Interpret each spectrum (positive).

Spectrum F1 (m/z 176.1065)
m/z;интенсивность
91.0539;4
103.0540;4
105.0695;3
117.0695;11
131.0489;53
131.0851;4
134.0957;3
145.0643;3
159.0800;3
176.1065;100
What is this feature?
The ion is C11H14NO+. Eluted at 2.9 min.
Assigned peaks: 91.0539 = C7H7+ (C4H7NO lost); 103.0540 = C8H7+ (C3H7NO lost); 105.0695 = C8H9+ (C3H5NO lost); 117.0695 = C9H9+ (C2H5NO lost); 131.0489 = C9H7O+ (C2H7N lost); 131.0851 = C10H11+ (CH3NO lost); 134.0957 = C9H12N+ (C2H2O lost); 145.0643 = C10H9O+ (CH5N lost); 159.0800 = C11H11O+ (NH3 lost); 176.1065 = precursor

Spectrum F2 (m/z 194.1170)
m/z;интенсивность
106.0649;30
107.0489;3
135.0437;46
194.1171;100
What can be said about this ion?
Likely formula C11H15NO2 ([M+H]+, ion C11H16NO2+). Eluted at 3.0 min.
Ranked candidates for C11H15NO2 [M+H]+: 2-phenyl-2-(propylamino)acetic acid, CCCNC(C(=O)O)c1ccccc1 0.12; propan-2-yl 2-amino-2-phenylacetate, CC(C)OC(=O)C(N)c1ccccc1 0.04; 2-phenyl-2-(propan-2-ylamino)acetic acid, CC(C)NC(C(=O)O)c1ccccc1 0.03; none of these 0.81
Assigned peaks: 106.0649 = C7H8N+ (C4H8O2 lost); 107.0489 = C7H7O+ (C4H9NO lost); 135.0437 = C8H7O2+ (C3H9N lost); 194.1171 = precursor

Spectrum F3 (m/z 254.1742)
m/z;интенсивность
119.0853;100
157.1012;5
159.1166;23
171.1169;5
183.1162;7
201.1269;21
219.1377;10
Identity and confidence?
Likely formula C14H20O3 ([M+NH4]+, ion C14H24NO3+). Eluted at 3.0 min.
Assigned peaks: 119.0853 = C9H11+; 157.1012 = C12H13+ (C2H11NO3 lost); 159.1166 = C12H15+ (C2H9NO3 lost); 171.1169 = C13H15+ (CH9NO3 lost); 183.1162 = C14H15+ (H9NO3 lost); 201.1269 = C14H17O+ (2 H2O + NH3 lost); 219.1377 = C14H19O2+ (H2O + NH3 lost)

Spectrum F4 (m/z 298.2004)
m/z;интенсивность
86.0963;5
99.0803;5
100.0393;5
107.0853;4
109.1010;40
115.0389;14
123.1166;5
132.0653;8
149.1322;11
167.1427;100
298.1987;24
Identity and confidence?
Best ion formula, uncertain: C16H28NO4+. Eluted at 3.2 min.
Assigned peaks: 86.0963 = C5H12N+; 99.0803 = C6H11O+; 100.0393 = C4H6NO2+; 107.0853 = C8H11+; 109.1010 = C8H13+; 115.0389 = C5H7O3+; 123.1166 = C9H15+; 132.0653 = C5H10NO3+; 149.1322 = C11H17+; 167.1427 = C11H19O+; 298.1987 = precursor

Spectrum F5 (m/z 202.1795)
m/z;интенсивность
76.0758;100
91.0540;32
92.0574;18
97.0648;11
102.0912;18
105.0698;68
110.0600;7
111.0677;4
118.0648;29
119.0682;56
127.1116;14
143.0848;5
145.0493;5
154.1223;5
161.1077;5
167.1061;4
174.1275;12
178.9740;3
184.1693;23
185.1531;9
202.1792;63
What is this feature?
The ion is C11H24NO2+. Eluted at 3.3 min.
Assigned peaks: 76.0758 = C3H10NO+; 91.0540 = C7H7+; 97.0648 = C6H9O+; 102.0912 = C5H12NO+; 105.0698 = C8H9+ (C3H15NO2 lost); 127.1116 = C8H15O+ (C3H9NO lost); 154.1223 = C9H16NO+ (C2H8O lost); 184.1693 = C11H22NO+ (H2O lost); 185.1531 = C11H21O2+ (NH3 lost); 202.1792 = precursor

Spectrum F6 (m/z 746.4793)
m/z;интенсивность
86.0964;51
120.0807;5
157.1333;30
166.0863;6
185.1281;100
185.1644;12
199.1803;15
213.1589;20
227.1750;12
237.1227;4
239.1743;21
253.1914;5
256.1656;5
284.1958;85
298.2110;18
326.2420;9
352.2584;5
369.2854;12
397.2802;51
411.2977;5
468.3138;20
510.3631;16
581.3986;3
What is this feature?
Likely formula C38H63N7O8 ([M+H]+, ion C38H64N7O8+). Eluted at 3.3 min.
Assigned peaks: 86.0964 = C5H12N+; 120.0807 = C8H10N+; 157.1333 = C8H17N2O+; 166.0863 = C9H12NO2+; 185.1281 = C9H17N2O2+; 185.1644 = C10H21N2O+; 199.1803 = C11H23N2O+; 213.1589 = C11H21N2O2+; 227.1750 = C12H23N2O2+; 239.1743 = C13H23N2O2+; 253.1914 = C14H25N2O2+; 256.1656 = C12H22N3O3+; 284.1958 = C14H26N3O3+; 298.2110 = C15H28N3O3+; 352.2584 = C19H34N3O3+; 369.2854 = C19H37N4O3+; 468.3138 = C18H42N7O7+; 510.3631 = C26H48N5O5+

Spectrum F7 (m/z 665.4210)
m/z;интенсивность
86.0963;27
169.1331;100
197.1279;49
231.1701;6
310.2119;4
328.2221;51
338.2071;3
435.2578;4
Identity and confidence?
Likely formula C33H56N6O8 ([M+H]+, ion C33H57N6O8+). Eluted at 3.3 min.
Assigned peaks: 86.0963 = C5H12N+; 169.1331 = C9H17N2O+; 197.1279 = C10H17N2O2+; 231.1701 = C11H23N2O3+; 328.2221 = C16H30N3O4+; 435.2578 = C22H35N4O5+

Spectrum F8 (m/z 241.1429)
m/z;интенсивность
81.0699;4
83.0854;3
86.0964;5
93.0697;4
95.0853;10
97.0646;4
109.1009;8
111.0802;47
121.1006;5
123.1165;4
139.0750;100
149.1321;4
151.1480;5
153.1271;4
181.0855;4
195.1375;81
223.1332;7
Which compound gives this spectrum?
The ion is C13H21O4+. Eluted at 3.4 min.
Assigned peaks: 81.0699 = C6H9+; 93.0697 = C7H9+; 95.0853 = C7H11+; 97.0646 = C6H9O+; 109.1009 = C8H13+; 111.0802 = C7H11O+; 121.1006 = C9H13+; 123.1165 = C9H15+; 139.0750 = C8H11O2+; 149.1321 = C11H17+ (C2H4O4 lost); 151.1480 = C11H19+ (C2H2O4 lost); 153.1271 = C10H17O+ (C3H4O3 lost); 181.0855 = C10H13O3+ (C3H8O lost); 195.1375 = C12H19O2+ (CH2O2 lost); 223.1332 = C13H19O3+ (H2O lost)

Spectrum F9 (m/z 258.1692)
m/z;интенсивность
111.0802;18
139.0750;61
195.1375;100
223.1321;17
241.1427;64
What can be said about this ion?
The ion is C13H24NO4+. Eluted at 3.4 min.
Assigned peaks: 111.0802 = C7H11O+; 139.0750 = C8H11O2+; 195.1375 = C12H19O2+ (CH5NO2 lost); 223.1321 = C13H19O3+ (H2O + NH3 lost); 241.1427 = C13H21O4+ (NH3 lost)

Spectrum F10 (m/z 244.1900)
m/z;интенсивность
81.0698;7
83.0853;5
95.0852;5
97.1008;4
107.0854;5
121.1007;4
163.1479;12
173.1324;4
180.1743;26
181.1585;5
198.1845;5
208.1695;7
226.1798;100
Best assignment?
Likely formula C13H25NO3 ([M+H]+, ion C13H26NO3+). Likely class: Fatty Acyls. Eluted at 3.4 min.
Ranked candidates for C13H25NO3 [M+H]+: 13-amino-13-oxotridecanoic acid, NC(=O)CCCCCCCCCCCC(=O)O (in silico) 0.21; none of these 0.79
Assigned peaks: 81.0698 = C6H9+; 83.0853 = C6H11+; 95.0852 = C7H11+; 107.0854 = C8H11+; 121.1007 = C9H13+; 163.1479 = C12H19+ (CH7NO3 lost); 180.1743 = C12H22N+ (CH2O2 + H2O lost); 181.1585 = C12H21O+ (CH5NO2 lost); 198.1845 = C12H24NO+ (CH2O2 lost); 208.1695 = C13H22NO+ (2 H2O lost); 226.1798 = C13H24NO2+ (H2O lost)

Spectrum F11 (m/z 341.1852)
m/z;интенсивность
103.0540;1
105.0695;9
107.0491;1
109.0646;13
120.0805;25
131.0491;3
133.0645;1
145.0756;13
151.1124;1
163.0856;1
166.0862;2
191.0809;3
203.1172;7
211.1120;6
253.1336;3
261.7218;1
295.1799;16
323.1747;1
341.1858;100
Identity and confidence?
Likely formula C20H24N2O3 ([M+H]+, ion C20H25N2O3+). Eluted at 3.4 min.
Assigned peaks: 103.0540 = C8H7+; 105.0695 = C8H9+; 107.0491 = C7H7O+; 109.0646 = C7H9O+; 120.0805 = C8H10N+; 131.0491 = C9H7O+; 133.0645 = C9H9O+; 145.0756 = C9H9N2+; 151.1124 = C10H15O+; 163.0856 = C9H11N2O+; 166.0862 = C9H12NO2+; 191.0809 = C10H11N2O2+; 203.1172 = C12H15N2O+; 211.1120 = C15H15O+; 253.1336 = C16H17N2O+ (C4H8O2 lost); 295.1799 = C19H23N2O+ (CH2O2 lost); 323.1747 = C20H23N2O2+ (H2O lost); 341.1858 = precursor

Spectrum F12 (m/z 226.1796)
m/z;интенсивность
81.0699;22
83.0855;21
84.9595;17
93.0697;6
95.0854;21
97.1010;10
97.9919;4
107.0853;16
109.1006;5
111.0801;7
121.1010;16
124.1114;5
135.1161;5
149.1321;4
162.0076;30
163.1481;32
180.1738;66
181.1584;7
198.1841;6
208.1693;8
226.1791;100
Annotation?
The ion is C13H24NO2+. Eluted at 3.4 min.
Assigned peaks: 81.0699 = C6H9+; 83.0855 = C6H11+; 93.0697 = C7H9+; 95.0854 = C7H11+; 97.1010 = C7H13+; 107.0853 = C8H11+; 109.1006 = C8H13+; 111.0801 = C7H11O+; 121.1010 = C9H13+; 124.1114 = C8H14N+; 135.1161 = C10H15+ (C3H9NO2 lost); 149.1321 = C11H17+ (C2H7NO2 lost); 163.1481 = C12H19+ (CH5NO2 lost); 180.1738 = C12H22N+ (CH2O2 lost); 181.1584 = C12H21O+ (CH3NO lost); 198.1841 = C12H24NO+ (CO lost); 208.1693 = C13H22NO+ (H2O lost); 226.1791 = precursor

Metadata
Source: Homo sapiens
MS platform: Q Exactive
Preparation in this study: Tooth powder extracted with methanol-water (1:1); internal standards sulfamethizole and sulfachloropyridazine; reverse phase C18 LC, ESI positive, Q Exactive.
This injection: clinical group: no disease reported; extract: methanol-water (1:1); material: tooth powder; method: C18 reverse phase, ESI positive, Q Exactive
Dataset: phase2 1000 teeth
MassIVE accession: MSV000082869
